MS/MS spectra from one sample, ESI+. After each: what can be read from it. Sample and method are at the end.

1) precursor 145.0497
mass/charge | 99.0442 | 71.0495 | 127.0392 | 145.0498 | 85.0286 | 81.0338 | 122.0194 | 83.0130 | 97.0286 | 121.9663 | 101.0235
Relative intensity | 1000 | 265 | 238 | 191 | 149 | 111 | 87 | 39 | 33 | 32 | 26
label | C5H7O2+ | C4H7O+ | C6H7O3+ | C6H9O4+ precursor | C4H5O2+ | C5H5O+ | - | - | - | - | -
-> The ion is C6H9O4+. Estimated probability 1.00. Retention time: 2.4 min.

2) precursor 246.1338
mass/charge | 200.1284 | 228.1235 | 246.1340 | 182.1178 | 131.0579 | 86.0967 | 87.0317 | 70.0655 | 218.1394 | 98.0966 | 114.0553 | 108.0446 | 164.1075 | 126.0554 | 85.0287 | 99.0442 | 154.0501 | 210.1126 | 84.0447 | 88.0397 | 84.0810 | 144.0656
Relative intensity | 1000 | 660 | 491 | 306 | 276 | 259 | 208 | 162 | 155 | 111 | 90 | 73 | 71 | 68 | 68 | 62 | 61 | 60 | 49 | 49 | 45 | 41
label | C10H18NO3+ | C11H18NO4+ | C11H20NO5+ precursor | C10H16NO2+ | - | C5H12N+ | - | C4H8N+ | C10H20NO4+ | C6H12N+ | C5H8NO2+ | C6H6NO+ | C10H14NO+ | C6H8NO2+ | C4H5O2+ | C5H7O2+ | - | C11H16NO3+ | C4H6NO+ | C3H6NO2+ | C5H10N+ | C6H10NO3+
-> The ion is C11H20NO5+. Class: Carboxylic acids and derivatives. Estimated probability 1.00. Retention time: 2.4 min.

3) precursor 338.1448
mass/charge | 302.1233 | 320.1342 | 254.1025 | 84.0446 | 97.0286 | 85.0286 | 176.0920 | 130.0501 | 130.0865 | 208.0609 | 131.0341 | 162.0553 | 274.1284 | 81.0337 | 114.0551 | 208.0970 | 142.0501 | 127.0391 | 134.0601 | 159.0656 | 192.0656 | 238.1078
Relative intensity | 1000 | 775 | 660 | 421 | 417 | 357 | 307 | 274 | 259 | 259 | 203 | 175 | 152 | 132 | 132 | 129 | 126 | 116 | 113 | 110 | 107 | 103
label | C13H20NO7+ | C13H22NO8+ | C12H16NO5+ | C4H6NO+ | C5H5O2+ | C4H5O2+ | C7H14NO4+ | C5H8NO3+ | C6H12NO2+ | C10H10NO4+ | C5H7O4+ | C9H8NO2+ | C12H20NO6+ | C5H5O+ | C5H8NO2+ | C11H14NO3+ | C6H8NO3+ | C6H7O3+ | C8H8NO+ | C7H11O4+ | C10H10NO3+ | C12H16NO4+
-> Likely formula C13H23NO9 ([M+H]+, ion C13H24NO9+). Class: Carboxylic acids and derivatives. Estimated probability 0.99. Retention time: 2.4 min.
Chance of each structure for C13H23NO9 [M+H]+: 0.15 CCOC(=O)CCC(NCC(=O)C(O)C(O)C(O)CO)C(=O)O (in silico) | 0.85 other

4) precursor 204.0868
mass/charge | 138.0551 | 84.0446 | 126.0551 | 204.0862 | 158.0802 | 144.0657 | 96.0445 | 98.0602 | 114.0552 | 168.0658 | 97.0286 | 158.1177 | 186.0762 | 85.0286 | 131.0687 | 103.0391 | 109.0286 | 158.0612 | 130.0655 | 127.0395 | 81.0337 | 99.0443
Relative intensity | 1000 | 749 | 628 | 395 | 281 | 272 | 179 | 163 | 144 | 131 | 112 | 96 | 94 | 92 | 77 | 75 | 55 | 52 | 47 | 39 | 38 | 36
label | C7H8NO2+ | C4H6NO+ | C6H8NO2+ | C8H14NO5+ precursor | - | C6H10NO3+ | C5H6NO+ | C5H8NO+ | C5H8NO2+ | C8H10NO3+ | C5H5O2+ | - | C8H12NO4+ | C4H5O2+ | - | C4H7O3+ | C6H5O2+ | - | - | C6H7O3+ | C5H5O+ | C5H7O2+
-> Neutral formula C8H15NO6 ([M+H-H2O]+); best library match N-acetylglucosamine, SMILES OC1C(CO)OC(O)C(NC(C)=O)C1O. Belongs to Organic oxygen compounds / Organooxygen compounds. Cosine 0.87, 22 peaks. Retention time: 2.5 min.

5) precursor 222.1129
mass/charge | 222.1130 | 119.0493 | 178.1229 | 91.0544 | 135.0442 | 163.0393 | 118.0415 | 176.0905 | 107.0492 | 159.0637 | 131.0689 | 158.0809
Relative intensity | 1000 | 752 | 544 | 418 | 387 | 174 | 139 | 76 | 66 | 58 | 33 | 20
label | C12H16NO3+ precursor | C8H7O+ | C11H16NO+ | C7H7+ | C8H7O2+ | C9H7O3+ | C8H6O+• | - | C7H7O+ | - | - | -
-> The ion is C12H16NO3+. Estimated probability 1.00. Retention time: 2.5 min.

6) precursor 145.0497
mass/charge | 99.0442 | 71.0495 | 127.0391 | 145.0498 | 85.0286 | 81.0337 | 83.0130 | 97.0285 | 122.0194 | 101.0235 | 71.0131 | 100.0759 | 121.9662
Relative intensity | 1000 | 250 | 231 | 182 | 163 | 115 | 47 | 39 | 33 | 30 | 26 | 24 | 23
label | C5H7O2+ | C4H7O+ | C6H7O3+ | C6H9O4+ precursor | C4H5O2+ | C5H5O+ | C4H3O2+ | - | - | - | - | - | -
-> The ion is C6H9O4+. Estimated probability 1.00. Retention time: 2.5 min.

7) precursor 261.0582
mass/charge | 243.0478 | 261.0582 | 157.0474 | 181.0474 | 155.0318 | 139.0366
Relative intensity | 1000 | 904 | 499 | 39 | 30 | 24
label | C8H12NaO7+ | C8H14NaO8+ precursor | C5H10NaO4+ | - | - | -
-> Likely formula C8H14O8 ([M+Na]+, ion C8H14NaO8+). Estimated probability 1.00. Retention time: 2.5 min.
Chance of each structure for C8H14O8 [M+Na]+: 0.29 3-Deoxy-manno-oct-2-ulosonic acid, O=C(O)C1(O)CC(O)C(O)C(C(O)CO)O1 | 0.04 O=C(O)C1(O)CC(O)C(C(O)C(O)CO)O1 | 0.03 CC(O)C(O)C(O)C(O)C(O)C(=O)C(=O)O (in silico) | 0.64 other

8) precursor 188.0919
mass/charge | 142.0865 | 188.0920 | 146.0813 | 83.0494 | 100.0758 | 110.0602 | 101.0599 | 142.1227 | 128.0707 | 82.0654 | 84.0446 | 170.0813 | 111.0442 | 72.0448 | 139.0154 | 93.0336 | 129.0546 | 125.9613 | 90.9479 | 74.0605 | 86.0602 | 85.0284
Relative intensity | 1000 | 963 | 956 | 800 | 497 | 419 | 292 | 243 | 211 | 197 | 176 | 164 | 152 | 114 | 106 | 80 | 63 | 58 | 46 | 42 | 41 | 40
label | C7H12NO2+ | C8H14NO4+ precursor | C6H12NO3+ | C5H7O+ | C5H10NO+ | C6H8NO+ | C5H9O2+ | - | C6H10NO2+ | C5H8N+ | C4H6NO+ | C8H12NO3+ | C6H7O2+ | C3H6NO+ | - | C6H5O+ | C6H9O3+ | - | - | C3H8NO+ | C4H8NO+ | C4H5O2+
-> The ion is C8H14NO4+. Estimated probability 1.00. Retention time: 2.6 min.

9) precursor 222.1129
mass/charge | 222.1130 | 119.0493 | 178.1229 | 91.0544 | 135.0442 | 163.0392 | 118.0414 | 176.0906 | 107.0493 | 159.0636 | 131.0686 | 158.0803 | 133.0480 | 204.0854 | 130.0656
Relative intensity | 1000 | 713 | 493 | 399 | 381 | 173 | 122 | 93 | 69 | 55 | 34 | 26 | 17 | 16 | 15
label | C12H16NO3+ precursor | C8H7O+ | C11H16NO+ | C7H7+ | C8H7O2+ | C9H7O3+ | C8H6O+• | - | C7H7O+ | - | - | - | - | - | -
-> The ion is C12H16NO3+. Estimated probability 1.00. Retention time: 2.7 min.

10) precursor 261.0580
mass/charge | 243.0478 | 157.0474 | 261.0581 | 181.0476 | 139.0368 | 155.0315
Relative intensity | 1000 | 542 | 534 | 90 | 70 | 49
label | C8H12NaO7+ | C5H10NaO4+ | C8H14NaO8+ precursor | C7H10NaO4+ | C5H8NaO3+ | C5H8NaO4+
-> Likely formula C8H14O8 ([M+Na]+, ion C8H14NaO8+). Estimated probability 1.00. Retention time: 2.7 min.
Chance of each structure for C8H14O8 [M+Na]+: 0.29 3-Deoxy-manno-oct-2-ulosonic acid, O=C(O)C1(O)CC(O)C(O)C(C(O)CO)O1 | 0.04 O=C(O)C1(O)CC(O)C(C(O)C(O)CO)O1 | 0.03 CC(O)C(O)C(O)C(O)C(O)C(=O)C(=O)O (in silico) | 0.64 other

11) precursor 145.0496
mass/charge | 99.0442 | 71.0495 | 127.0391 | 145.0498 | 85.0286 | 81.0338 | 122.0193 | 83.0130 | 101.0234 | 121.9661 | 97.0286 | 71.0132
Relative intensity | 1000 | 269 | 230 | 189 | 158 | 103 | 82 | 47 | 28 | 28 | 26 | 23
label | C5H7O2+ | C4H7O+ | C6H7O3+ | C6H9O4+ precursor | C4H5O2+ | C5H5O+ | - | C4H3O2+ | - | - | - | -
-> The ion is C6H9O4+. Estimated probability 1.00. Retention time: 2.7 min.

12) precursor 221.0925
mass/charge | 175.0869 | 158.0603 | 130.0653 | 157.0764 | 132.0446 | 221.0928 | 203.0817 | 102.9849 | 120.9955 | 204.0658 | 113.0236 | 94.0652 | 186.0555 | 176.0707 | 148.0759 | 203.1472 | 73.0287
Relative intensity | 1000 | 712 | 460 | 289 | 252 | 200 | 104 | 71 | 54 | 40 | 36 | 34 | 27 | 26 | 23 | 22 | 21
label | C10H11N2O+ | C10H8NO+ | C9H8N+ | C10H9N2+ | C8H6NO+ | C11H13N2O3+ precursor | C11H11N2O2+ | - | - | C11H10NO3+ | - | - | - | - | - | - | -
-> Likely formula C11H12N2O3 ([M+H]+, ion C11H13N2O3+). Class: Indoles and derivatives. Estimated probability 0.96. Retention time: 2.7 min.
Chance of each structure for C11H12N2O3 [M+H]+: 0.38 Oxindolylalanine, NC(CC1C(=O)Nc2ccccc21)C(=O)O | 0.04 O=C(O)C1CC2c3ccccc3NOC2N1 | 0.04 2-(3-amino-2-oxo-3,4-dihydro-1H-quinolin-4-yl)acetic acid, NC1C(=O)Nc2ccccc2C1CC(=O)O | 0.03 O=C(O)C1CC2(O)c3ccccc3NC2N1 | 0.51 other

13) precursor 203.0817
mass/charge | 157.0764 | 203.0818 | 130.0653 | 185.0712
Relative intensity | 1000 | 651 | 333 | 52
label | C10H9N2+ | C11H11N2O2+ precursor | C9H8N+ | C11H9N2O+
-> The ion is C11H11N2O2+. Estimated probability 1.00. Retention time: 2.7 min.
Chance of each structure for C11H10N2O2 [M+H]+: 0.10 Imino-tryptophan, N=C(Cc1c[nH]c2ccccc12)C(=O)O | 0.90 other

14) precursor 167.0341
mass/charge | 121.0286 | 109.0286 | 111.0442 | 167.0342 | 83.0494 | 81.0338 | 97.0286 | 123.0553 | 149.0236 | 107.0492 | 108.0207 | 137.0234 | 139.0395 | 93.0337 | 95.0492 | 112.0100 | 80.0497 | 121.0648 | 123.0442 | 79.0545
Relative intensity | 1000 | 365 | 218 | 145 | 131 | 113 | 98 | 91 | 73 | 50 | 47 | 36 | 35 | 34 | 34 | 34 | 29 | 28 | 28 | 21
label | C7H5O2+ | C6H5O2+ | C6H7O2+ | C8H7O4+ precursor | C5H7O+ | C5H5O+ | C5H5O2+ | - | C8H5O3+ | - | - | - | - | - | - | - | - | - | - | -
-> The ion is C8H7O4+. Estimated probability 0.99. Retention time: 2.7 min.

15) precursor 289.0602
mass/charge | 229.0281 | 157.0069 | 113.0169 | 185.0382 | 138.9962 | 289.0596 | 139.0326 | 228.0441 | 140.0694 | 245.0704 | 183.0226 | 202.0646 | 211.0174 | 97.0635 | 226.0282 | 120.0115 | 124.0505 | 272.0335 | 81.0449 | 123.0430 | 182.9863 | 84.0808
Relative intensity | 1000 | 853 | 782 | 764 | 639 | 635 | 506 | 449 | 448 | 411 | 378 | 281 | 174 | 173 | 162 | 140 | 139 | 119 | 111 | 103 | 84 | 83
label | C8H9N2O4S+ | C5H5N2O2S+ | C4H5N2S+ | C7H9N2O2S+ | C5H3N2OS+ | C9H13N4O5S+ precursor | C6H7N2S+ | C8H10N3O3S+ | C5H8N4O+• | C8H13N4O3S+ | C7H7N2O2S+ | C7H12N3O2S+ | C8H7N2O3S+ | - | C8H8N3O3S+ | C3H6NO2S+ | C5H6N3O+ | C9H10N3O5S+ | C4H5N2+ | C5H5N3O+• | - | C5H10N+
-> Likely formula C9H12N4O5S ([M+H]+, ion C9H13N4O5S+). Estimated probability 0.83. Retention time: 2.7 min.

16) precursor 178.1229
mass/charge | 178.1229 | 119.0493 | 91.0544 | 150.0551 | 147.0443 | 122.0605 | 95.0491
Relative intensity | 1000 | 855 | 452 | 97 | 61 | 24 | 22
label | C11H16NO+ precursor | C8H7O+ | C7H7+ | - | - | - | -
-> The ion is C11H16NO+. Estimated probability 1.00. Retention time: 2.8 min.
Chance of each structure for C11H16NO [M]+: 0.12 [(E)-2-(4-hydroxyphenyl)ethenyl]-trimethylazanium, C[N+](C)(C)C=Cc1ccc(O)cc1 | 0.10 trimethyl(phenacyl)azanium, C[N+](C)(C)CC(=O)c1ccccc1 | 0.06 trimethyl-(4-methylbenzoyl)azanium, Cc1ccc(C(=O)[N+](C)(C)C)cc1 | 0.05 (2-formylphenyl)methyl-trimethylazanium, C[N+](C)(C)Cc1ccccc1C=O | 0.67 other

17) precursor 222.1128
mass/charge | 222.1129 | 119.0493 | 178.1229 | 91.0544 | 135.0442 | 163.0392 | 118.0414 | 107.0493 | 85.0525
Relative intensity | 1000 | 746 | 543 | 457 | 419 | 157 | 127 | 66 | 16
label | C12H16NO3+ precursor | C8H7O+ | C11H16NO+ | C7H7+ | C8H7O2+ | C9H7O3+ | C8H6O+• | C7H7O+ | -
-> The ion is C12H16NO3+. Estimated probability 1.00. Retention time: 2.8 min.

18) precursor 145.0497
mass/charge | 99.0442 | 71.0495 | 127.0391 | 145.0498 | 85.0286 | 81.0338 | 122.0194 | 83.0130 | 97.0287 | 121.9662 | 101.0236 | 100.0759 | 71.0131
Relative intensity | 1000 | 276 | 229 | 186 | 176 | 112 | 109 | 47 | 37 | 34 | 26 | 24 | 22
label | C5H7O2+ | C4H7O+ | C6H7O3+ | C6H9O4+ precursor | C4H5O2+ | C5H5O+ | - | C4H3O2+ | - | - | - | - | -
-> The ion is C6H9O4+. Estimated probability 1.00. Retention time: 2.8 min.

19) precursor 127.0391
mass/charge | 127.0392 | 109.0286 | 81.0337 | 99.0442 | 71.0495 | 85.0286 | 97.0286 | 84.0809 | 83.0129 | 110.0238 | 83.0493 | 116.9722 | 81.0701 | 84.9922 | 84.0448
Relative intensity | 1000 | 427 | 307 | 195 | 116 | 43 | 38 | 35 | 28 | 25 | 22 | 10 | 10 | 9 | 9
label | C6H7O3+ precursor | C6H5O2+ | C5H5O+ | C5H7O2+ | C4H7O+ | C4H5O2+ | - | - | C4H3O2+ | - | - | - | - | C3HO3+ | -
-> Level 3: related to the [M+H]+ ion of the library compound, Cc1cc(O)c(C)o1, with +O -H2 (+13.9793 Da). So [M+H]+ of C6H6O3. Probably CH2 oxidized to a carbonyl; the site is not known. The scaffold is a hypothesis. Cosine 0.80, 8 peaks. Co-elutes with scan 18, which gives this ion as a fragment: possibly formed in the source. Retention time: 2.8 min.

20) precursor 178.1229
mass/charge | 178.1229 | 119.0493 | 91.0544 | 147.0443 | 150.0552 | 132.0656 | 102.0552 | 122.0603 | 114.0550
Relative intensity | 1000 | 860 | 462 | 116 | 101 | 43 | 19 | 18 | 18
label | C11H16NO+ precursor | C8H7O+ | C7H7+ | - | - | - | - | - | -
-> The ion is C11H16NO+. Estimated probability 1.00. Retention time: 2.9 min.
Chance of each structure for C11H16NO [M]+: 0.12 [(E)-2-(4-hydroxyphenyl)ethenyl]-trimethylazanium, C[N+](C)(C)C=Cc1ccc(O)cc1 | 0.10 trimethyl(phenacyl)azanium, C[N+](C)(C)CC(=O)c1ccccc1 | 0.06 trimethyl-(4-methylbenzoyl)azanium, Cc1ccc(C(=O)[N+](C)(C)C)cc1 | 0.05 (2-formylphenyl)methyl-trimethylazanium, C[N+](C)(C)Cc1ccccc1C=O | 0.67 other

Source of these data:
Organism listed for the study: Solanum lycopersicum
MS platform: Q Exactive
Sample metadata: method: Scherzo column, positive ESI, Q Exactive; extract: methanol-water (1:1)
Dataset: Tomato Endophyte Positive Mode
Tags: Tomato, Endophyte
